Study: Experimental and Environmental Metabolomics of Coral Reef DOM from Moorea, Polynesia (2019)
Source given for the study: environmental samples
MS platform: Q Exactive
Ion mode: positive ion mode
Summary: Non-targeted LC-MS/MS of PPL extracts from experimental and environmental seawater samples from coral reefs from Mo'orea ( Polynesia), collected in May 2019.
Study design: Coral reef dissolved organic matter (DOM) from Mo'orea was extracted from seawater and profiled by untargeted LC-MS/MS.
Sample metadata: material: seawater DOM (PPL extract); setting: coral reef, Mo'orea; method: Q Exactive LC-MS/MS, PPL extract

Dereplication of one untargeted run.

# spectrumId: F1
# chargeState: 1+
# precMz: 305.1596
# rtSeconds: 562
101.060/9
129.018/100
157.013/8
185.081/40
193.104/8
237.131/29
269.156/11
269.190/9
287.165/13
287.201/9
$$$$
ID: Ion C14H25O7+, likely [M+H]+ of C14H24O7; structure open. Class: Carboxylic acids and derivatives.
Fragment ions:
- 185.081: C9H13O4+
- 157.013: C6H5O5+
- 129.018: C5H5O4+
- 101.060: C5H9O2+

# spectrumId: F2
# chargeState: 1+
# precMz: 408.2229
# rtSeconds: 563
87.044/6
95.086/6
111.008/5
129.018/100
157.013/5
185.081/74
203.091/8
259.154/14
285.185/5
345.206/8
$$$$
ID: Ion C18H34NO9+, likely [M+NH4]+ of C18H30O9; structure open.
Fragment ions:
- 259.154: C13H23O5+
- 203.091: C9H15O5+
- 185.081: C9H13O4+
- 157.013: C6H5O5+
- 129.018: C5H5O4+
- 111.008: C5H3O3+
- 95.086: C7H11+
- 87.044: C4H7O2+

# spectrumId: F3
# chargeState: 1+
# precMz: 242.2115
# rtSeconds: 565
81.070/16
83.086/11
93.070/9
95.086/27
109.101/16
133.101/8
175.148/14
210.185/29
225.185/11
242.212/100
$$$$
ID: Composition C14H28NO2+; not identified further.
Fragment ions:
- 242.212: precursor
- 225.185: C14H25O2+ loss of NH3
- 210.185: C13H24NO+ loss of CH4O
- 175.148: C13H19+ loss of CH9NO2
- 133.101: C10H13+
- 109.101: C8H13+
- 95.086: C7H11+
- 93.070: C7H9+
- 83.086: C6H11+
- 81.070: C6H9+

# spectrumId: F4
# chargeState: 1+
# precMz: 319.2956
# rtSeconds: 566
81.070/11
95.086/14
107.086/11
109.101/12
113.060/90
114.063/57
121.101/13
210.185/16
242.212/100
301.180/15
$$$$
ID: Composition C17H39N2O3+; not identified further. This ion alone may not settle the call.
Fragment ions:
- 242.212: C14H28NO2+ loss of C3H11NO
- 121.101: C9H13+
- 113.060: C6H9O2+
- 109.101: C8H13+
- 107.086: C8H11+
- 95.086: C7H11+
- 81.070: C6H9+

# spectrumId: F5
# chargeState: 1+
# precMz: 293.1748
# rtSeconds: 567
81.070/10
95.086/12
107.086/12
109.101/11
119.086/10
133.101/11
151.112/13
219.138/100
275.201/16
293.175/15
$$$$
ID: Composition C17H25O4+; not identified further.
Fragment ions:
- 293.175: precursor
- 219.138: C14H19O2+ loss of C3H6O2
- 151.112: C10H15O+
- 133.101: C10H13+
- 119.086: C9H11+
- 109.101: C8H13+
- 107.086: C8H11+
- 95.086: C7H11+
- 81.070: C6H9+

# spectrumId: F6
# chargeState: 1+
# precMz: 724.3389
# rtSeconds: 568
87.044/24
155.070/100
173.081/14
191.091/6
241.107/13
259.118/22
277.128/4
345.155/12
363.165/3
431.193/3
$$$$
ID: Ion C32H54NO17+, likely [M+NH4]+ of C32H50O17; structure open. Class: Carboxylic acids and derivatives.
Fragment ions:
- 345.155: C16H25O8+
- 277.128: C12H21O7+
- 259.118: C12H19O6+
- 241.107: C12H17O5+
- 191.091: C8H15O5+
- 173.081: C8H13O4+
- 155.070: C8H11O3+
- 87.044: C4H7O2+
Candidates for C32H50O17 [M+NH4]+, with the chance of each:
- CC(O)CC(=O)OC(C)CC(=O)OC(C)CC(=O)OC(C)CC(=O)OC(C)CC(=O)OC(C)CC(=O)OC(C)CC(=O)OC(C)CC(=O)O (in silico) (0.24)
- other (0.76)

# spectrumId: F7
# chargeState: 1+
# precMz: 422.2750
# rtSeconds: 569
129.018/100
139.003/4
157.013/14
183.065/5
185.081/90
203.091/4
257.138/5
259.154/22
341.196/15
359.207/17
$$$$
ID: Ion C20H40NO8+, likely [M+NH4]+ of C20H36O8; structure open. Class: Carboxylic acids and derivatives.
Fragment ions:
- 359.207: C18H31O7+ loss of C2H9NO
- 341.196: C18H29O6+ loss of C2H11NO2
- 259.154: C13H23O5+
- 203.091: C9H15O5+
- 185.081: C9H13O4+
- 183.065: C9H11O4+
- 157.013: C6H5O5+
- 129.018: C5H5O4+

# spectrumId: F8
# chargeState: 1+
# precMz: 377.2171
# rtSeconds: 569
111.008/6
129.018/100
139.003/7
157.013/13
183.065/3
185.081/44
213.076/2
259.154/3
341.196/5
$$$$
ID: Ion C18H33O8+, likely [M+H]+ of C18H32O8; structure open. Class: Carboxylic acids and derivatives.
Fragment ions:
- 341.196: C18H29O6+ loss of 2 H2O
- 185.081: C9H13O4+
- 157.013: C6H5O5+
- 129.018: C5H5O4+
- 111.008: C5H3O3+
